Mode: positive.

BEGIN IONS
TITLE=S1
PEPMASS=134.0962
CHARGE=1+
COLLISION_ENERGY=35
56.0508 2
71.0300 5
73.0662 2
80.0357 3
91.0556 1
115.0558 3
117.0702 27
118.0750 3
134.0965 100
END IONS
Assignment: Ion formula C9H12N+; adduct and structure open. Confidence 1.00.
Peak assignments: 117.0702: C9H9+ (loss of NH3); 134.0965: C9H12N+ precursor

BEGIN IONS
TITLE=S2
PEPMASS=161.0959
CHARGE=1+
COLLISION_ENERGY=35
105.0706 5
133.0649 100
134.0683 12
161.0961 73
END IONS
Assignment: Ion formula C11H13O+; adduct and structure open. Confidence 1.00.
Chance of each structure for C11H14O2 [M+H-H2O]+: 3-(4-ethylphenyl)propanoic Acid, CCc1ccc(CCC(=O)O)cc1, p=0.06; Ethyl 3-phenylpropionate, CCOC(=O)CCc1ccccc1, p=0.06; something else, p=0.88
Peak assignments: 105.0706: C8H9+ (loss of C3H4O); 133.0649: C9H9O+ (loss of C2H4); 161.0961: C11H13O+ precursor

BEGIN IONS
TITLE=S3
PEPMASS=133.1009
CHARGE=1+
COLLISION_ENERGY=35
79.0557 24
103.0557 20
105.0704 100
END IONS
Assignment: Ion formula C10H13+; adduct and structure open. Confidence 1.00.
Peak assignments: 105.0704: C8H9+ (loss of C2H4)

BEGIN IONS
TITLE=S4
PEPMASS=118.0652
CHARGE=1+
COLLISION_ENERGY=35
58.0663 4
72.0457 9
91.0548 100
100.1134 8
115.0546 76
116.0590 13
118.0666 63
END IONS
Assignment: Ion formula C8H8N+; adduct and structure open. Confidence 1.00.
Peak assignments: 91.0548: C7H7+ (loss of HCN)

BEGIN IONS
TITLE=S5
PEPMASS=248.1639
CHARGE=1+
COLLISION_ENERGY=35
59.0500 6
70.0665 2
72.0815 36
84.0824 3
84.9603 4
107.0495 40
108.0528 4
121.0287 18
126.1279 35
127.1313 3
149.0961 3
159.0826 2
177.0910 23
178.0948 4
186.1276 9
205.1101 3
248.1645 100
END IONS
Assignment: Ion C15H22NO2+, likely [M+H]+ of C15H21NO2; structure open. Likely class: Organooxygen compounds. Confidence 1.00.
Chance of each structure for C15H21NO2 [M+H]+: 1-(4-hydroxyphenyl)-2-pyrrolidin-1-ylpentan-1-one, CCCC(C(=O)c1ccc(O)cc1)N1CCCC1, p=0.29; CCCC(C(=O)c1cccc(O)c1)N1CCCC1 (in silico), p=0.04; something else, p=0.67
Peak assignments: 59.0500: C3H7O+; 72.0815: C4H10N+; 107.0495: C7H7O+; 121.0287: C7H5O2+; 126.1279: C8H16N+; 149.0961: C10H13O+ (loss of C5H9NO); 177.0910: C11H13O2+ (loss of C4H9N); 186.1276: C13H16N+ (loss of C2H6O2); 248.1645: C15H22NO2+ precursor

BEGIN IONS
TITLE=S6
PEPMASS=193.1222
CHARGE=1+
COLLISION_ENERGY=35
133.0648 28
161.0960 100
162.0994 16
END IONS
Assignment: Ion C12H17O2+, likely [M+H]+ of C12H16O2; structure open. Confidence 0.90.
Peak assignments: 133.0648: C9H9O+ (loss of C3H8O); 161.0960: C11H13O+ (loss of CH4O)

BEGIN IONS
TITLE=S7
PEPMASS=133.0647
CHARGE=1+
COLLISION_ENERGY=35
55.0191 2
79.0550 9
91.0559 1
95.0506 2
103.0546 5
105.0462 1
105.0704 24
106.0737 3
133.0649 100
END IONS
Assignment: Ion formula C9H9O+; adduct and structure open. May be an in-source fragment. Confidence 0.98. Possibly an in-source product of S2.
Peak assignments: 79.0550: C6H7+ (loss of C3H2O); 103.0546: C8H7+ (loss of CH2O); 105.0704: C8H9+ (loss of CO); 133.0649: C9H9O+ precursor

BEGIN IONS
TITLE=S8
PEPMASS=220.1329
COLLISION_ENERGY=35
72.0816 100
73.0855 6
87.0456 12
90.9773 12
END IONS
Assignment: Not annotated.
